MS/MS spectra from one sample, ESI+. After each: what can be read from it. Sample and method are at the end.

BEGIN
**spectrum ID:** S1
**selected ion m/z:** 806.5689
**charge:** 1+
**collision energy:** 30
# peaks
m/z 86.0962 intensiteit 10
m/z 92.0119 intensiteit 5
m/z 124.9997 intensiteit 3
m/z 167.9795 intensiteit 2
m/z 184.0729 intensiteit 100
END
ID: PC 38:6, C46H80NO8P, [M+H]+; phosphatidylcholine by its class-specific fragments. RT 18.3 min.
Peak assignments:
- 184.0729 C5H15NO4P+
- 86.0962 C5H12N+

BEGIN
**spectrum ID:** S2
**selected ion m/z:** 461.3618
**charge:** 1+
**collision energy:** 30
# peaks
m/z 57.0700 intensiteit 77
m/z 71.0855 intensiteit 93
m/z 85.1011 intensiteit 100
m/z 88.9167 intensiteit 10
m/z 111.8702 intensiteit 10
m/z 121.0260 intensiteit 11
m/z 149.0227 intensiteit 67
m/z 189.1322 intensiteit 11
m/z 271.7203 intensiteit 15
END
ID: Ion formula C29H49O4+; adduct and structure open. Class: Benzene and substituted derivatives. Possibly formed in the source. RT 18.2 min.
Peak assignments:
- 149.0227 C8H5O3+
- 85.1011 C6H13+
- 71.0855 C5H11+
- 57.0700 C4H9+

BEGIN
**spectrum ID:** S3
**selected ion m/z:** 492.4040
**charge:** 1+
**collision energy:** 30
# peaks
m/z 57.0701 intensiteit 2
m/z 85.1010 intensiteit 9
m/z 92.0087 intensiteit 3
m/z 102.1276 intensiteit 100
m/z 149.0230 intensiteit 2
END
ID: Ion formula probably C30H54NO4+. RT 18.2 min.
Peak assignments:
- 85.1010 C6H13+

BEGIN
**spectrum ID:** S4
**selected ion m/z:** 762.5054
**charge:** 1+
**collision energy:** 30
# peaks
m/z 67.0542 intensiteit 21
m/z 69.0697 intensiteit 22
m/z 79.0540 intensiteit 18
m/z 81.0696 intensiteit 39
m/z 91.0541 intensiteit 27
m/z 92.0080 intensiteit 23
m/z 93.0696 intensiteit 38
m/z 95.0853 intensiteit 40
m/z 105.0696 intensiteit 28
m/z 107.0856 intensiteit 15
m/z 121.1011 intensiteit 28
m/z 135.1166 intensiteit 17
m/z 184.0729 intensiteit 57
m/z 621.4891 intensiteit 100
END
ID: Ion formula C43H73NO8P+; adduct and structure open. Class: Glycerophospholipids. RT 18.3 min.
Peak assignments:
- 621.4891 C37H68NO4P+•
- 184.0729 C5H15NO4P+
- 135.1166 C10H15+
- 121.1011 C9H13+
- 107.0856 C8H11+
- 105.0696 C8H9+
- 95.0853 C7H11+
- 93.0696 C7H9+
- 91.0541 C7H7+
- 81.0696 C6H9+
- 79.0540 C6H7+
- 69.0697 C5H9+
- 67.0542 C5H7+

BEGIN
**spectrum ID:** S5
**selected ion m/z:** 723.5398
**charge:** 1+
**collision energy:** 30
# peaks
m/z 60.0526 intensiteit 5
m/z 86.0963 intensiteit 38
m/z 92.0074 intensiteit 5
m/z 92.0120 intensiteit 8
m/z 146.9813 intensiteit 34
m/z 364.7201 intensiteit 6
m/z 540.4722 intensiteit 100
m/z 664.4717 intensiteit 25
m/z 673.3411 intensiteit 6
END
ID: [M+Na]+ of SM 34:2;O2, C39H77N2O6P. RT 18.1 min.
Peak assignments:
- 540.4722 C34H63NNaO2+
- 146.9813 C2H5NaO4P+
- 86.0963 C5H12N+

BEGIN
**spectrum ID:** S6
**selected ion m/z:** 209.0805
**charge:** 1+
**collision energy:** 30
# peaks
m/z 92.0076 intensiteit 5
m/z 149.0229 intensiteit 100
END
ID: Ion C11H13O4+, likely [M+H]+ of C11H12O4; structure open. Class: Benzene and substituted derivatives. RT 18.2 min.
Candidates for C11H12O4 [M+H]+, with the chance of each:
- 2-propoxycarbonylbenzoic acid, CCCOC(=O)c1ccccc1C(=O)O, p=27%
- not listed, p=73%
Peak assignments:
- 149.0229 C8H5O3+ loss of C3H8O

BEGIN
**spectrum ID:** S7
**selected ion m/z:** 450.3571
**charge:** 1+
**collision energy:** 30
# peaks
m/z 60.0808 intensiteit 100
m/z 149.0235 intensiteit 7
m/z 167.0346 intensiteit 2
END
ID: Ion formula C27H48NO4+; adduct and structure open. RT 18.4 min.
Peak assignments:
- 149.0235 C8H5O3+
- 60.0808 C3H10N+

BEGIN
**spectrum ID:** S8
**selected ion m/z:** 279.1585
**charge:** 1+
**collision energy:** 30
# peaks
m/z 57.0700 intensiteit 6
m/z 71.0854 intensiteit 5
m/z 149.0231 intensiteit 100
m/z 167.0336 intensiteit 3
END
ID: Ion formula C16H23O4+; adduct and structure open. Class: Benzene and substituted derivatives. RT 18.3 min.
Peak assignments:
- 149.0231 C8H5O3+
- 71.0854 C5H11+
- 57.0700 C4H9+

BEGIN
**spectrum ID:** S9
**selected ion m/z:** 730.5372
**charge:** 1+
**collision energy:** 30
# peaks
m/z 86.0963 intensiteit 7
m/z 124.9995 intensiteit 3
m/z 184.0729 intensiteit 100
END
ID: Ion formula C40H77NO8P+; adduct and structure open. Class: Glycerophospholipids. RT 18.4 min.
Peak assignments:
- 184.0729 C5H15NO4P+
- 86.0963 C5H12N+

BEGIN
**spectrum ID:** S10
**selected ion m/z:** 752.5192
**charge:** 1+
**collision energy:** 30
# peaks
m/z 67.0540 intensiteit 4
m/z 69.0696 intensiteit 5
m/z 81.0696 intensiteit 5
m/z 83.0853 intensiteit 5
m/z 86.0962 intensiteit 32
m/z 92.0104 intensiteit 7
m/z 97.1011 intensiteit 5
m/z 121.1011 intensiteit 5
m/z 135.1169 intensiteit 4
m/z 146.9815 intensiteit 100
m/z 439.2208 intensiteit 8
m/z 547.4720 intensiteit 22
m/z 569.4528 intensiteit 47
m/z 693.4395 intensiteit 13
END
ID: Ion formula C40H76NNaO8P+; adduct and structure open. Class: Glycerophospholipids. RT 18.4 min.
Peak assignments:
- 547.4720 C35H63O4+
- 439.2208 C21H37NaO6P+
- 146.9815 C2H5NaO4P+
- 135.1169 C10H15+
- 121.1011 C9H13+
- 97.1011 C7H13+
- 92.0104 C3H3NNaO+
- 86.0962 C5H12N+
- 83.0853 C6H11+
- 81.0696 C6H9+
- 69.0696 C5H9+

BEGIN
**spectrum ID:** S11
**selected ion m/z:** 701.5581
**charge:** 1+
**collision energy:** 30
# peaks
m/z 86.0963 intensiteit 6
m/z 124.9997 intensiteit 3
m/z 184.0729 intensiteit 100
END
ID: Lipid: SM 34:2;O2 (C39H77N2O6P, [M+H]+). RT 18.3 min.
Peak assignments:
- 184.0729 C5H15NO4P+
- 86.0963 C5H12N+

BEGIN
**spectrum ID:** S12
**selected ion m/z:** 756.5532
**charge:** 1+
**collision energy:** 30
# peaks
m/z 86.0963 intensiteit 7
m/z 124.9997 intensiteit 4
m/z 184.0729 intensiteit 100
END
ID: Fragments are those of a phosphatidylcholine. Mass fits PC 34:3, C42H78NO8P, as [M+H]+. RT 18.4 min.
Peak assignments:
- 184.0729 C5H15NO4P+
- 86.0963 C5H12N+

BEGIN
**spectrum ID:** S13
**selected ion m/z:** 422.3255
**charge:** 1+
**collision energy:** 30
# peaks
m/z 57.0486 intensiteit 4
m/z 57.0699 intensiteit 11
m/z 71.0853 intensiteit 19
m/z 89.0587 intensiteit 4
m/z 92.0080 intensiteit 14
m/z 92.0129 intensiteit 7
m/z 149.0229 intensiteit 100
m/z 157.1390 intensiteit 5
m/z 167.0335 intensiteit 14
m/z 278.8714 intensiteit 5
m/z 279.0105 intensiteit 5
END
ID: Ion C25H44NO4+, likely [M+NH4]+ of C25H40O4; structure open. Class: Benzene and substituted derivatives. RT 18.3 min.
Peak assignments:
- 167.0335 C8H7O4+
- 149.0229 C8H5O3+
- 71.0853 C5H11+
- 57.0699 C4H9+

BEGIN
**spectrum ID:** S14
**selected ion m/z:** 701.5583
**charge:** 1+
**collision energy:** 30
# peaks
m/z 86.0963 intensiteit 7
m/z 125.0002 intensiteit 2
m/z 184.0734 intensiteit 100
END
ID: Lipid: SM 34:2;O2 (C39H77N2O6P, [M+H]+). Only the total of carbons and double bonds is known. RT 18.1 min.
Peak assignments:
- 184.0734 C5H15NO4P+
- 86.0963 C5H12N+

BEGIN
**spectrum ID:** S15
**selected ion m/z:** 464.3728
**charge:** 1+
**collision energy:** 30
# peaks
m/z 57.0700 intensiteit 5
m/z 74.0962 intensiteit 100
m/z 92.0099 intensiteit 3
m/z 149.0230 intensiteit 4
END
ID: Ion formula probably C28H50NO4+. RT 18.1 min.
Peak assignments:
- 149.0230 C8H5O3+
- 74.0962 C4H12N+
- 57.0700 C4H9+

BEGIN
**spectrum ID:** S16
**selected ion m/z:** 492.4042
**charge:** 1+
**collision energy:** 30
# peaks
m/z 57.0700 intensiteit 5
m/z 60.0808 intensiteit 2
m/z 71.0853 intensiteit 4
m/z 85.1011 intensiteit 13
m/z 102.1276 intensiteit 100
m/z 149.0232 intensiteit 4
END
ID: Ion formula probably C30H54NO4+. RT 18.1 min.
Peak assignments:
- 149.0232 C8H5O3+
- 85.1011 C6H13+
- 71.0853 C5H11+
- 57.0700 C4H9+

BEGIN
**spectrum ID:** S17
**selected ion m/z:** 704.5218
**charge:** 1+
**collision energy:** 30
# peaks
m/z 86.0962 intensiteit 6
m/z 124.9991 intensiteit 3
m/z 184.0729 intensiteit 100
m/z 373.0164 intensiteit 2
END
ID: PC 30:1, C38H74NO8P, [M+H]+; phosphatidylcholine by its class-specific fragments. RT 18.4 min.
Peak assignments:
- 184.0729 C5H15NO4P+
- 86.0962 C5H12N+

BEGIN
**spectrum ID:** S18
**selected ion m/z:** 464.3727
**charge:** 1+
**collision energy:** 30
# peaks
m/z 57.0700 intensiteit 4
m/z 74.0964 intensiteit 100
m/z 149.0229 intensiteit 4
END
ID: Ion formula probably C28H50NO4+. RT 18.3 min.
Peak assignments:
- 149.0229 C8H5O3+
- 74.0964 C4H12N+
- 57.0700 C4H9+

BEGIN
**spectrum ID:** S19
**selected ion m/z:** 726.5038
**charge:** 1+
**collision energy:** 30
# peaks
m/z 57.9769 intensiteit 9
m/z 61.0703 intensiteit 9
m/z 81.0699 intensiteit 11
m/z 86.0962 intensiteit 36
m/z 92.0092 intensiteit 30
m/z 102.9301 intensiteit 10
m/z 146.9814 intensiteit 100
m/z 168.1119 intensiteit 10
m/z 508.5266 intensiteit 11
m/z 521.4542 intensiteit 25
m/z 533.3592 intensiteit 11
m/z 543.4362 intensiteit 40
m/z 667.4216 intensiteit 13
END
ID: [M+Na]+ of PC 30:1, C38H74NO8P. RT 18.1 min.
Peak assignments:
- 543.4362 C33H60NaO4+
- 533.3592 C28H54O7P+
- 146.9814 C2H5NaO4P+
- 86.0962 C5H12N+
- 81.0699 C6H9+

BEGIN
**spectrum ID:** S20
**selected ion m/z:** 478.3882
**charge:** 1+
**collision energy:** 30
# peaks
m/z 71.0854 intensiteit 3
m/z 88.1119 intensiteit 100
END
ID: Ion formula C29H52NO4+; adduct and structure open. Class: Steroids and steroid derivatives. RT 18.2 min.
Peak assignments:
- 88.1119 C5H14N+

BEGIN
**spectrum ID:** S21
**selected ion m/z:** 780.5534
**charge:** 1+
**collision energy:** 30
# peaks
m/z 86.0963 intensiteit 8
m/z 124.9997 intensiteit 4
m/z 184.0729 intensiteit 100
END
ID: phosphatidylcholine; PC 36:5; C44H78NO8P; [M+H]+. Only the total of carbons and double bonds is known. RT 18.4 min.
Peak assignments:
- 184.0729 C5H15NO4P+
- 124.9997 C2H6O4P+
- 86.0963 C5H12N+

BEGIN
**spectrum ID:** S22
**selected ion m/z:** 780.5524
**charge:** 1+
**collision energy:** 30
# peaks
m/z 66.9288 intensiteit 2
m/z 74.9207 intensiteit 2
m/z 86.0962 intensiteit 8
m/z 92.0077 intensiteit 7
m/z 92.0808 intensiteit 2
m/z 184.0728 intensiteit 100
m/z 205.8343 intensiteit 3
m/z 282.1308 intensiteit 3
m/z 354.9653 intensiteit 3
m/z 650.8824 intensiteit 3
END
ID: [M+H]+ of PC 36:5, C44H78NO8P (rule-based lipid annotation). Sum composition; the individual chains are not resolved. RT 18.2 min.
Peak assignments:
- 184.0728 C5H15NO4P+
- 86.0962 C5H12N+

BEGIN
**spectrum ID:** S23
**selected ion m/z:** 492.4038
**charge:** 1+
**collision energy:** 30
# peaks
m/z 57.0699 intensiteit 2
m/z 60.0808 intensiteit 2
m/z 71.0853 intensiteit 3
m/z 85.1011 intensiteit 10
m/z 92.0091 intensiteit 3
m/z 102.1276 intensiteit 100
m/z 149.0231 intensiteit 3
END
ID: Ion formula probably C30H54NO4+. RT 18.3 min.
Peak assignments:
- 85.1011 C6H13+

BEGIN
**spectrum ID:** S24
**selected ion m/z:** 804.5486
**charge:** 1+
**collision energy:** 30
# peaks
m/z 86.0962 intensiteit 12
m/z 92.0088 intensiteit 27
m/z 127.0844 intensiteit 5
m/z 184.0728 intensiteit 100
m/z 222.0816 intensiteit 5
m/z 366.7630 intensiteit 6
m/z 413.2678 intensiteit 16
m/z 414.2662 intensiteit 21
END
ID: [M+H]+ of PC 38:7, C46H78NO8P. RT 18.2 min.
Peak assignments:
- 413.2678 C26H37O4+
- 184.0728 C5H15NO4P+
- 86.0962 C5H12N+

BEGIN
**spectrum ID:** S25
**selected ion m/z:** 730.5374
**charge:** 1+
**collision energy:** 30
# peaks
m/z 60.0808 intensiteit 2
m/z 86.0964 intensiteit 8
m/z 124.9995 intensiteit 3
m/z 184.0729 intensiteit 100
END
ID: Level 3: PC 32:2 | C40H76NO8P | [M+H]+. RT 18.2 min.
Peak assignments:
- 184.0729 C5H15NO4P+
- 86.0964 C5H12N+

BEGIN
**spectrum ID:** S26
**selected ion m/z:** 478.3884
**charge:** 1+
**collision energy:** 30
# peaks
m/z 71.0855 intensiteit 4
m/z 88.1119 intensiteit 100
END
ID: Ion formula probably C29H52NO4+. RT 18.0 min.
Peak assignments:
- 88.1119 C5H14N+

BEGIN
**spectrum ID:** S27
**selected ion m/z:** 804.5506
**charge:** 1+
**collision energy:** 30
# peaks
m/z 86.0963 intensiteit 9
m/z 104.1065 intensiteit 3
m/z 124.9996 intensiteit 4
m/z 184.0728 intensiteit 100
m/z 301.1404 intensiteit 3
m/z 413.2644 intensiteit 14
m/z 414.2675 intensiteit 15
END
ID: Lipid: PC 38:7 (C46H78NO8P, [M+H]+). RT 18.1 min.
Peak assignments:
- 413.2644 C19H42O7P+
- 184.0728 C5H15NO4P+
- 124.9996 C2H6O4P+
- 86.0963 C5H12N+

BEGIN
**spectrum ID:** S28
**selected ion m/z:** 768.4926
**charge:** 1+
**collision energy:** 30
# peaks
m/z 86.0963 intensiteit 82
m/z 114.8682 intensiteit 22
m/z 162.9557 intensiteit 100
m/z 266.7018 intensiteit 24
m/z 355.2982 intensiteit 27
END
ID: Ion formula C40H76KNO8P+; adduct and structure open. Class: Glycerophospholipids. This ion alone may not settle the call. RT 18.2 min.
Peak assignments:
- 355.2982 C25H39O+
- 162.9557 C2H5KO4P+
- 86.0963 C5H12N+

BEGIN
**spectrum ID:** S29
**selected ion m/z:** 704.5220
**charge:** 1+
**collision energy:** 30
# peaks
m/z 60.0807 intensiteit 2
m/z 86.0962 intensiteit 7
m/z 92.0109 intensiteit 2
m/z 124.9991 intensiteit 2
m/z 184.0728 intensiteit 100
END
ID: Lipid: PC 30:1 (C38H74NO8P, [M+H]+). RT 18.1 min.
Peak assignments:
- 184.0728 C5H15NO4P+
- 86.0962 C5H12N+

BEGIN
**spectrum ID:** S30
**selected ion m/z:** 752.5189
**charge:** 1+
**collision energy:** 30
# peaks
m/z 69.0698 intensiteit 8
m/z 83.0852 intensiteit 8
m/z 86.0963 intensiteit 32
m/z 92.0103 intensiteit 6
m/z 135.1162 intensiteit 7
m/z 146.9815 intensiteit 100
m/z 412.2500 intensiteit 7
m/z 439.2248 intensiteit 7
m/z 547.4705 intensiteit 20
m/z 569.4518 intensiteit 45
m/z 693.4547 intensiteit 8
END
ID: Ion formula C40H76NNaO8P+; adduct and structure open. Class: Glycerophospholipids. RT 18.2 min.
Peak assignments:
- 146.9815 C2H5NaO4P+
- 135.1162 C10H15+
- 92.0103 C3H3NNaO+
- 86.0963 C5H12N+
- 83.0852 C6H11+
- 69.0698 C5H9+

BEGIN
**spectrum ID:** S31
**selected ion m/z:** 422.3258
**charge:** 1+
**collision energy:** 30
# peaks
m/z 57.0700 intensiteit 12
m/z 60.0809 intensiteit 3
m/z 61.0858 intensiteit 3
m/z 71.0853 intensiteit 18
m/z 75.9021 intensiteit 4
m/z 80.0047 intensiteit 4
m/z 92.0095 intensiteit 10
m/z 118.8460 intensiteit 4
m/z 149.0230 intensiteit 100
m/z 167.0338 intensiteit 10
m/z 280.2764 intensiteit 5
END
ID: Ion C25H44NO4+, likely [M+NH4]+ of C25H40O4; structure open. Class: Benzene and substituted derivatives. RT 18.1 min.
Peak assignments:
- 167.0338 C8H7O4+
- 149.0230 C8H5O3+
- 71.0853 C5H11+
- 57.0700 C4H9+

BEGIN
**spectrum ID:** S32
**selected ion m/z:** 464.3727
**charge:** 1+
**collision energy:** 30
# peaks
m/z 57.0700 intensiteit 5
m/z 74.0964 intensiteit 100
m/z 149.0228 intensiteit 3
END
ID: Ion formula probably C28H50NO4+. RT 18.2 min.
Peak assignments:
- 74.0964 C4H12N+
- 57.0700 C4H9+

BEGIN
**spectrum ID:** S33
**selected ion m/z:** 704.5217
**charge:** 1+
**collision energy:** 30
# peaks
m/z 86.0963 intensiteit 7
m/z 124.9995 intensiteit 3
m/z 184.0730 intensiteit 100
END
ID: PC 30:1, C38H74NO8P, [M+H]+; phosphatidylcholine by its class-specific fragments. RT 18.3 min.
Peak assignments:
- 184.0730 C5H15NO4P+
- 86.0963 C5H12N+

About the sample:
Source: Mus musculus
MS platform: Thermo Q Exactive Orbitrap
Preparation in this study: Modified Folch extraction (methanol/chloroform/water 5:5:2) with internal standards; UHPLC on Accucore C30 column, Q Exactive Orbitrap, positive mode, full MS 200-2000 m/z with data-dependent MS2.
Time: 96 h
Material: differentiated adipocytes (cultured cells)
Cobalamin: 500 nM
Strain: 3T3-L1
Dose: 100 uM
Treatment: iso-FA 16:0[D7] tracer
Genotype: Bckdha knockout
Data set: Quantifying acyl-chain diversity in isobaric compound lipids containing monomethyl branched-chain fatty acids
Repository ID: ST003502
